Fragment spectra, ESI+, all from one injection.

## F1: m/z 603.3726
(79.054,11) <C6H7+>
(83.086,14) <C6H11+>
(97.101,66) <C7H13+>
(107.085,27) <C8H11+>
(125.096,100)
(135.080,17) <C9H11O+>
(153.091,23) <C9H13O2+>
(171.101,16) <C9H15O3+>
(189.112,54) <C9H17O4+>
(217.143,24) <C11H21O4+>
(227.127,48) <C12H19O4+>
(245.138,11) <C12H21O5+>
(369.226,34) <C20H33O6+>
(387.237,25) <C20H35O7+>
(415.272,19)
(443.264,23) <C23H39O8+ loss of C8H16O3>
(539.320,10) <C29H47O9+ loss of C2H8O2>
(585.362,15) <C31H53O10+ loss of H2O>
-> Ion C31H55O11+, likely [M+H]+ of C31H54O11; structure open. (p = 0.98). Elutes at 357 s.

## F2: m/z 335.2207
(79.054,11) <C6H7+>
(81.070,8) <C6H9+>
(85.065,7) <C5H9O+>
(93.070,12) <C7H9+>
(97.101,9) <C7H13+>
(107.085,16) <C8H11+>
(109.101,11) <C8H13+>
(125.096,15)
(135.080,12) <C9H11O+>
(163.075,56) <C10H11O2+ loss of C10H20O2>
(171.102,10) <C9H15O3+ loss of C11H16O>
(191.106,49) <C12H15O2+ loss of C8H16O2>
(205.122,100) <C13H17O2+ loss of C7H14O2>
(207.101,8) <C12H15O3+ loss of C8H16O>
(243.174,12) <C17H23O+ loss of C3H8O3>
(261.185,12) <C17H25O2+ loss of C3H6O2>
(289.179,82) <C18H25O3+ loss of C2H6O>
(335.220,13) <C20H31O4+ (precursor)>
-> Ion formula C20H31O4+; adduct and structure open. (p = 1.00). Elutes at 350 s.

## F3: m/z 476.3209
(81.070,35) <C6H9+>
(83.086,25) <C6H11+>
(93.070,16) <C7H9+>
(97.101,49) <C7H13+>
(107.085,29) <C8H11+>
(123.117,77) <C9H15+>
(125.096,87)
(133.101,35) <C10H13+>
(135.080,23) <C9H11O+>
(153.091,22) <C9H13O2+>
(171.101,15) <C9H15O3+>
(187.133,52) <C10H19O3+>
(189.112,41) <C9H17O4+>
(217.143,35) <C11H21O4+>
(227.128,52) <C12H19O4+>
(243.159,100) <C13H23O4+>
(273.169,95) <C14H25O5+>
(441.284,76) <C24H41O7+ loss of H2O + NH3>
-> Ion C24H46NO8+, likely [M+NH4]+ of C24H42O8; structure open. Class: Glycerolipids. (p = 1.00). Elutes at 339 s.

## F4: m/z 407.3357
(85.101,16) <C6H13+>
(89.060,100)
(97.101,3) <C7H13+>
(133.086,30)
(177.112,5)
(239.148,5) <C10H23O6+ loss of C12H24>
-> [M+H]+ of C22H46O6. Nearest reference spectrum Laureth-5, CCCCCCCCCCCCOCCOCCOCCOCCOCCO; the fit is partial, so an isomer is as likely. The spectrum does not place double bonds or branches. (Organic oxygen compounds > Organooxygen compounds). Elutes at 364 s.

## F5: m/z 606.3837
(83.086,53) <C6H11+>
(97.101,62) <C7H13+>
(107.085,25) <C8H11+>
(111.080,30) <C7H11O+>
(125.096,100)
(139.075,21) <C8H11O2+>
(157.086,26) <C8H13O3+>
(175.096,21) <C8H15O4+>
(189.112,62) <C9H17O4+>
(213.112,24) <C11H17O4+>
(217.143,25) <C11H21O4+>
(227.128,57) <C12H19O4+>
(355.211,29) <C19H31O6+>
(369.226,24) <C20H33O6+>
(387.237,25) <C20H35O7+>
(401.254,25) <C21H37O7+>
(429.248,43) <C22H37O8+ loss of C8H19NO3>
(571.347,55) <C30H51O10+ loss of H2O + NH3>
-> Ion C30H56NO11+, likely [M+NH4]+ of C30H52O11; structure open. (p = 0.99). Elutes at 344 s.

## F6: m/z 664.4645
(87.044,20) <C4H7O2+>
(89.060,100) <C4H9O2+>
(93.070,6) <C7H9+>
(121.064,24) <C8H9O+>
(123.080,5) <C8H11O+>
(131.070,7) <C6H11O3+>
(133.086,56) <C6H13O3+>
(147.080,15) <C10H11O+>
(149.096,6) <C10H13O+>
(165.091,15) <C10H13O2+>
(177.111,15) <C8H17O4+>
(184.073,12) <C9H12O4+•>
(189.112,6) <C9H17O4+>
(209.117,6) <C12H17O3+>
(233.190,36) <C16H25O+>
(277.216,38) <C18H29O2+>
(647.438,13) <C34H63O11+ loss of NH3>
(664.464,12) <C34H66NO11+ (precursor)>
-> Ion C34H66NO11+, likely [M+NH4]+ of C34H62O11; structure open. (p = 0.80). Elutes at 360 s.
Structure candidates for C34H62O11 [M+NH4]+, most likely first: Oxtoxynol-10, CC(C)(C)CC(C)(C)c1ccc(OCCOCCOCCOCCOCCOCCOCCOCCOCCOCCO)cc1 (28%); CCCCCCCCc1ccc(OCCOCCOCCOCCOCCOCCOCCOCCOCCOCCO)cc1 (10%); not listed (62%)

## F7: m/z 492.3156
(83.086,62) <C6H11+>
(97.101,47) <C7H13+>
(107.085,27) <C8H11+>
(111.080,50) <C7H11O+>
(125.096,89)
(135.080,22) <C9H11O+>
(139.075,42) <C8H11O2+>
(153.091,23) <C9H13O2+>
(157.086,54) <C8H13O3+>
(175.096,40) <C8H15O4+>
(189.112,46) <C9H17O4+>
(203.127,43) <C10H19O4+>
(213.112,38) <C11H17O4+>
(217.143,47) <C11H21O4+>
(227.127,49) <C12H19O4+>
(259.154,96) <C13H23O5+>
(273.169,100) <C14H25O5+>
(457.279,80) <C24H41O8+ loss of H2O + NH3>
-> Ion C24H46NO9+, likely [M+NH4]+ of C24H42O9; structure open. (p = 0.93). Elutes at 354 s.

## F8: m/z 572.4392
(83.086,10) <C6H11+>
(85.101,39) <C6H13+>
(87.044,8) <C4H7O2+>
(89.060,100) <C4H9O2+>
(99.117,5) <C7H15+>
(117.091,8) <C6H13O2+>
(133.086,56) <C6H13O3+>
(141.163,5) <C10H21+>
(177.112,18) <C8H17O4+>
(221.139,3)
(229.216,4)
(273.242,3)
(415.254,5) <C18H39O10+ loss of C10H23N>
(555.408,12) <C28H59O10+ loss of NH3>
(572.437,5) <C28H62NO10+ (precursor)>
-> Ion C28H62NO10+, likely [M+NH4]+ of C28H58O10; structure open. Class: Organooxygen compounds. (p = 0.96). Elutes at 339 s.
Structure candidates for C28H58O10 [M+NH4]+, most likely first: CCCCCCCCCCOCCOCCOCCOCCOCCOCCOCCOCCOCCO (46%); CC(C)CCCCCCCOCCOCCOCCOCCOCCOCCOCCOCCOCCO (5%); not listed (49%)

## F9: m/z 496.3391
(86.096,19) <C5H12N+>
(104.107,74) <C5H14NO+>
(125.000,8) <C2H6O4P+>
(184.073,100) <C5H15NO4P+>
(313.273,3)
(478.329,9) <C24H49NO6P+ loss of H2O>
(496.339,23) <C24H51NO7P+ (precursor)>
-> Lipid: LPC 16:0 (C24H50NO7P, [M+H]+). Branching and the place of the chain on the backbone are not determined. Elutes at 347 s.

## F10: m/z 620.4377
(87.044,18) <C4H7O2+>
(89.060,100) <C4H9O2+>
(93.070,9) <C7H9+>
(95.085,7)
(97.101,13)
(107.085,11)
(109.101,8)
(121.065,32) <C8H9O+>
(125.096,13)
(133.086,51) <C6H13O3+>
(147.080,16) <C10H11O+>
(165.091,12) <C10H13O2+>
(177.113,15) <C8H17O4+>
(227.127,12)
(233.190,40) <C16H25O+>
(277.216,41) <C18H29O2+>
(321.242,9) <C20H33O3+>
(603.410,13) <C32H59O10+ loss of NH3>
-> Level 3: related to the [M+NH4]+ ion of Nonoxynol-9, CCCCCCCCCc1ccc(OCCOCCOCCOCCOCCOCCOCCOCCOCCO)cc1, with -CH2 (-14.0157 Da). So [M+NH4]+ of C32H58O10. The link is tentative. Elutes at 361 s.

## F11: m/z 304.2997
(85.101,3) <C6H13+>
(91.054,75) <C7H7+>
(119.085,6) <C9H11+ loss of C12H27N>
(136.112,54) <C9H14N+ loss of C12H24>
(212.237,15) <C14H30N+ loss of C7H8>
(304.299,100) <C21H38N+ (precursor)>
-> Ion formula C21H38N+; adduct and structure open. Class: Benzene and substituted derivatives. (p = 1.00). Elutes at 338 s.

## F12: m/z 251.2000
(79.054,27) <C6H7+ loss of C10H20O2>
(81.070,65) <C6H9+ loss of C10H18O2>
(83.086,17) <C6H11+ loss of C10H16O2>
(85.101,19) <C6H13+ loss of C10H14O2>
(93.070,43) <C7H9+ loss of C9H18O2>
(95.085,68) <C7H11+ loss of C9H16O2>
(105.070,18) <C8H9+ loss of C8H18O2>
(107.085,32) <C8H11+ loss of C8H16O2>
(109.101,37) <C8H13+ loss of C8H14O2>
(113.096,19) <C7H13O+ loss of C9H14O>
(119.086,18) <C9H11+ loss of C7H16O2>
(121.101,44) <C9H13+ loss of C7H14O2>
(125.096,47)
(135.117,31) <C10H15+ loss of C6H12O2>
(137.096,91) <C9H13O+ loss of C7H14O>
(151.111,100) <C10H15O+ loss of C6H12O>
(233.190,24) <C16H25O+ loss of H2O>
(251.200,84) <C16H27O2+ (precursor)>
-> Ion formula C16H27O2+; adduct and structure open. (p = 1.00). Elutes at 344 s.

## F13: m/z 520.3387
(86.096,23) <C5H12N+>
(104.107,74) <C5H14NO+>
(125.000,9) <C2H6O4P+>
(184.073,100) <C5H15NO4P+>
(502.329,7) <C26H49NO6P+ loss of H2O>
(520.339,15) <C26H51NO7P+ (precursor)>
-> [M+H]+ of LPC 18:2, C26H50NO7P (rule-based lipid annotation). Elutes at 336 s.

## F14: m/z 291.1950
(79.054,13) <C6H7+>
(81.070,8) <C6H9+>
(93.070,11) <C7H9+ loss of C11H18O3>
(95.085,4) <C7H11+ loss of C11H16O3>
(99.080,6) <C6H11O+ loss of C12H16O2>
(107.085,17) <C8H11+ loss of C10H16O3>
(109.101,13) <C8H13+ loss of C10H14O3>
(125.096,9)
(135.080,8) <C9H11O+ loss of C9H16O2>
(151.111,11) <C10H15O+ loss of C8H12O2>
(165.091,100) <C10H13O2+ loss of C8H14O>
(171.101,9) <C9H15O3+ loss of C9H12>
(177.127,7) <C12H17O+ loss of C6H10O2>
(193.122,15) <C12H17O2+ loss of C6H10O>
(245.190,17) <C17H25O+ loss of CH2O2>
(263.200,5) <C17H27O2+ loss of CO>
(273.185,5) <C18H25O2+ loss of H2O>
(291.195,34) <C18H27O3+ (precursor)>
-> Ion formula C18H27O3+; adduct and structure open. (p = 1.00). Elutes at 347 s.

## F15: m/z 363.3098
(85.101,18) <C6H13+>
(89.060,100)
(107.070,4)
(133.086,28)
(151.096,4) <C6H15O4+>
(177.112,5)
(195.122,15) <C8H19O5+ loss of C12H24>
(363.310,7) <C20H43O5+ (precursor)>
-> Ion formula C20H43O5+; adduct and structure open. Class: Organooxygen compounds. (p = 1.00). Elutes at 358 s.

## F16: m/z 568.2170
(89.060,12) <C4H9O2+>
(105.033,20) <C7H5O+>
(133.086,4) <C6H13O3+>
(149.059,100) <C9H9O2+>
(193.086,12) <C11H13O3+>
-> Ion C30H34NO10+, likely [M+NH4]+ of C30H30O10; structure open. (p = 0.97). Elutes at 362 s.
Structure candidates for C30H30O10 [M+NH4]+, most likely first: O=C(OCCOCCOC(=O)c1ccccc1C(=O)OCCOCCOC(=O)c1ccccc1)c1ccccc1 (in silico) (19%); not listed (81%)

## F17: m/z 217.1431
(79.054,14) <C6H7+ loss of C5H14O4>
(81.070,13) <C6H9+ loss of C5H12O4>
(83.086,29) <C6H11+ loss of C5H10O4>
(91.054,18) <C7H7+ loss of C4H14O4>
(93.070,18) <C7H9+ loss of C4H12O4>
(97.101,93) <C7H13+ loss of C4H8O4>
(105.070,19) <C8H9+ loss of C3H12O4>
(107.085,52) <C8H11+ loss of C3H10O4>
(119.085,20) <C9H11+ loss of C2H10O4>
(121.101,10) <C9H13+ loss of C2H8O4>
(125.096,100)
(133.101,26) <C10H13+ loss of CH8O4>
(135.080,38) <C9H11O+ loss of C2H10O3>
(135.117,15) <C10H15+ loss of CH6O4>
(147.117,16)
(153.091,16) <C9H13O2+ loss of C2H8O2>
(161.132,19)
(217.142,39) <C11H21O4+ (precursor)>
-> Ion formula C11H21O4+; adduct and structure open. Possibly formed in the source. (p = 1.00). Elutes at 345 s.

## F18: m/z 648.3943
(79.054,8) <C6H7+>
(83.086,14) <C6H11+>
(93.070,6) <C7H9+>
(97.101,56) <C7H13+>
(107.085,20) <C8H11+>
(125.096,88)
(135.080,16) <C9H11O+>
(153.091,24) <C9H13O2+>
(171.101,19) <C9H15O3+>
(189.112,55) <C9H17O4+>
(217.143,17) <C11H21O4+>
(227.127,100) <C12H19O4+>
(245.138,9) <C12H21O5+>
(397.221,44) <C21H33O7+>
(415.232,14) <C21H35O8+>
(443.263,47) <C23H39O8+>
(567.316,7) <C30H47O10+ loss of C2H11NO2>
(613.358,26) <C32H53O11+ loss of H2O + NH3>
-> Ion C32H58NO12+, likely [M+NH4]+ of C32H54O12; structure open. (p = 0.92). Elutes at 357 s.

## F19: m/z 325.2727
(79.054,19) <C6H7+>
(81.070,85) <C6H9+>
(83.086,27) <C6H11+>
(93.070,28) <C7H9+>
(95.085,100) <C7H11+>
(97.065,16) <C6H9O+>
(97.101,25) <C7H13+>
(99.080,16) <C6H11O+>
(107.085,28) <C8H11+>
(109.101,60) <C8H13+>
(119.085,16) <C9H11+>
(121.101,44) <C9H13+>
(123.117,22) <C9H15+>
(135.117,29) <C10H15+ loss of C10H22O3>
(279.195,70)
(289.252,26) <C20H33O+ loss of 2 H2O>
(307.262,79) <C20H35O2+ loss of H2O>
(325.274,15) <C20H37O3+ (precursor)>
-> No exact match. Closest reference: FA 20:2 ([M+H]+ 309.2788), shifted by +15.9949 (+O). That gives C20H36O3 ([M+H]+). Suggests an extra oxygen (hydroxylated or oxidized form). The formula is firmer than the structure. Elutes at 348 s.

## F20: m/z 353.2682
(79.054,42) <C6H7+>
(81.070,80) <C6H9+>
(83.086,59) <C6H11+>
(93.070,69) <C7H9+>
(95.085,100) <C7H11+>
(97.101,26) <C7H13+>
(107.085,59) <C8H11+>
(109.101,59) <C8H13+>
(121.101,71) <C9H13+>
(123.117,22) <C9H15+>
(135.117,69) <C10H15+>
(149.096,21) <C10H13O+>
(149.132,21) <C11H17+>
(153.127,96) <C10H17O+>
(183.138,31) <C11H19O2+ loss of C10H18O2>
(251.236,28) <C17H31O+ loss of C4H6O3>
(279.231,41) <C18H31O2+ loss of C3H6O2>
(353.268,74) <C21H37O4+ (precursor)>
-> Ion formula C21H37O4+; adduct and structure open. (p = 1.00). Elutes at 360 s.

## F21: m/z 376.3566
(93.070,4) <C7H9+>
(117.070,27) <C9H9+>
(119.085,6) <C9H11+>
(135.045,3)
(135.080,73) <C9H11O+>
(240.268,37) <C16H34N+ loss of C9H12O>
(242.284,10) <C16H36N+ loss of C9H10O>
(376.357,100) <C25H46NO+ (precursor)>
-> Ion formula C25H46NO+; adduct and structure open. Class: Benzene and substituted derivatives. (p = 1.00). Elutes at 359 s.
Structure candidates for C25H46NO [M]+, most likely first: [2-(1-hydroxyethyl)phenyl]methyl-dimethyl-tetradecylazanium, CCCCCCCCCCCCCC[N+](C)(C)Cc1ccccc1C(C)O (13%); not listed (87%)

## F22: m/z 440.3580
(85.101,15) <C6H13+>
(89.060,100) <C4H9O2+>
(133.086,48) <C6H13O3+>
(177.112,14) <C8H17O4+>
(195.123,4)
(239.149,3)
(283.175,25) <C12H27O7+ loss of C10H23N>
(423.331,10) <C22H47O7+ loss of NH3>
-> Ion C22H50NO7+, likely [M+NH4]+ of C22H46O7; structure open. Class: Organooxygen compounds. (p = 0.99). Elutes at 352 s.
Structure candidates for C22H46O7 [M+NH4]+, most likely first: CCCCCCCCCCOCCOCCOCCOCCOCCOCCO (45%); CC(C)CCCCCCCOCCOCCOCCOCCOCCOCCO (6%); not listed (49%)

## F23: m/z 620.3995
(83.086,14) <C6H11+>
(97.101,58) <C7H13+>
(107.085,26) <C8H11+>
(125.096,100)
(135.080,16) <C9H11O+>
(153.091,24) <C9H13O2+>
(171.101,21) <C9H15O3+>
(189.112,70) <C9H17O4+>
(217.143,31) <C11H21O4+>
(227.127,54) <C12H19O4+>
(245.138,14) <C12H21O5+>
(273.169,13) <C14H25O5+>
(369.227,37) <C20H33O6+>
(387.237,33) <C20H35O7+>
(415.268,25) <C22H39O7+>
(443.263,34) <C23H39O8+ loss of C8H19NO3>
(539.319,11) <C29H47O9+ loss of C2H11NO2>
(585.362,22) <C31H53O10+ loss of H2O + NH3>
-> Ion C31H58NO11+, likely [M+NH4]+ of C31H54O11; structure open. (p = 1.00). Elutes at 356 s.

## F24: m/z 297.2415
(79.054,20) <C6H7+>
(81.070,83) <C6H9+>
(83.086,35) <C6H11+>
(93.070,45) <C7H9+>
(95.085,73) <C7H11+>
(97.065,20) <C6H9O+>
(107.085,37) <C8H11+ loss of C10H22O3>
(109.101,45) <C8H13+ loss of C10H20O3>
(111.080,17) <C7H11O+ loss of C11H22O2>
(121.101,36) <C9H13+ loss of C9H20O3>
(123.117,17) <C9H15+ loss of C9H18O3>
(133.101,18) <C10H13+ loss of C8H20O3>
(135.117,34) <C10H15+ loss of C8H18O3>
(149.132,55) <C11H17+ loss of C7H16O3>
(159.116,19) <C12H15+ loss of C6H18O3>
(233.190,21) <C16H25O+ loss of C2H8O2>
(251.200,100) <C16H27O2+ loss of C2H6O>
(297.242,28) <C18H33O3+ (precursor)>
-> Ion formula C18H33O3+; adduct and structure open. (p = 1.00). Elutes at 343 s.

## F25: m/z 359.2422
(79.054,6) <C6H7+>
(81.070,6) <C6H9+>
(83.086,14) <C6H11+>
(93.070,7) <C7H9+>
(97.101,64) <C7H13+>
(107.085,30) <C8H11+>
(109.101,3)
(125.096,100)
(135.080,25) <C9H11O+>
(143.106,6) <C8H15O2+>
(153.091,26) <C9H13O2+>
(171.101,10) <C9H15O3+ loss of C10H20O3>
(171.138,13) <C10H19O2+ loss of C9H16O4>
(189.112,20) <C9H17O4+ loss of C10H18O2>
(199.132,3)
(217.143,66) <C11H21O4+ loss of C8H14O2>
-> Ion C19H35O6+, likely [M+H]+ of C19H34O6; structure open. Class: Fatty Acyls. (p = 0.97). Elutes at 345 s.
Structure candidates for C19H34O6 [M+H]+, most likely first: CCOC(=O)CCCCCCCC(=O)OCCCCCCCC(=O)O (in silico) (15%); CCOC(=O)CCCCCCCOC(=O)CCCCCCCC(=O)O (in silico) (4%); not listed (81%)

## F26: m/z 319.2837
(85.101,18) <C6H13+>
(89.060,100)
(107.070,4) <C4H11O3+>
(133.086,13)
(151.096,20) <C6H15O4+ loss of C12H24>
-> [M+H]+ of C18H38O4. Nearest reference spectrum Triethylene Glycol Monododecyl Ether, CCCCCCCCCCCCOCCOCCOCCO; the fit is partial, so an isomer is as likely. Chain isomers are possible. Elutes at 356 s.

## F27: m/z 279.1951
(79.054,18) <C6H7+>
(81.070,37) <C6H9+ loss of C11H18O3>
(93.070,18) <C7H9+ loss of C10H18O3>
(95.049,43) <C6H7O+ loss of C11H20O2>
(95.085,33) <C7H11+ loss of C10H16O3>
(107.085,21) <C8H11+ loss of C9H16O3>
(109.101,25) <C8H13+ loss of C9H14O3>
(121.101,14) <C9H13+ loss of C8H14O3>
(135.080,19) <C9H11O+ loss of C8H16O2>
(145.101,15) <C11H13+ loss of C6H14O3>
(151.112,78) <C10H15O+ loss of C7H12O2>
(153.091,27) <C9H13O2+ loss of C8H14O>
(163.111,34) <C11H15O+ loss of C6H12O2>
(167.106,21)
(223.133,18) <C13H19O3+ loss of C4H8>
(233.190,23)
(261.185,31) <C17H25O2+ loss of H2O>
(279.195,100) <C17H27O3+ (precursor)>
-> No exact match. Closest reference: FA 18:3;O2 ([M+H-H2O]+ 293.2111), shifted by -14.0157 (-CH2). That gives C17H27O3+. The formula is firmer than the structure. Elutes at 336 s.

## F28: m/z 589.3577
(83.086,65) <C6H11+>
(93.070,19) <C7H9+>
(97.101,73) <C7H13+>
(107.085,35) <C8H11+>
(111.080,34) <C7H11O+>
(125.096,100)
(139.075,20) <C8H11O2+>
(153.091,21) <C9H13O2+>
(157.086,20) <C8H13O3+>
(171.101,21) <C9H15O3+>
(175.097,27) <C8H15O4+>
(189.112,48) <C9H17O4+>
(213.111,24) <C11H17O4+>
(217.144,29) <C11H21O4+>
(227.127,49) <C12H19O4+>
(355.211,29) <C19H31O6+>
(429.248,23) <C22H37O8+ loss of C8H16O3>
(571.347,30) <C30H51O10+ loss of H2O>
-> Ion C30H53O11+, likely [M+H]+ of C30H52O11; structure open. (p = 0.94). Elutes at 344 s.

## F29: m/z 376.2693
(79.054,8) <C6H7+>
(83.085,16) <C6H11+>
(91.054,17) <C7H7+>
(93.070,6) <C7H9+>
(97.101,63) <C7H13+>
(107.086,32) <C8H11+>
(109.101,6) <C8H13+>
(118.086,12)
(119.085,52) <C9H11+>
(125.096,100)
(135.080,31) <C9H11O+>
(143.106,9) <C8H15O2+>
(153.091,25) <C9H13O2+>
(171.101,10) <C9H15O3+>
(171.138,10) <C10H19O2+>
(189.112,26) <C9H17O4+ loss of C10H21NO2>
(217.143,86) <C11H21O4+ loss of C8H17NO2>
(359.242,7) <C19H35O6+ loss of NH3>
-> Best ion formula, uncertain: C19H38NO6+. (p = 0.79). Elutes at 343 s.

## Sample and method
Source given for the study: Homo sapiens
MS platform: Q Exactive
Material: surface swab
Setting: house
Extract: ethanol
Project: Homechem LCMS data
Keywords: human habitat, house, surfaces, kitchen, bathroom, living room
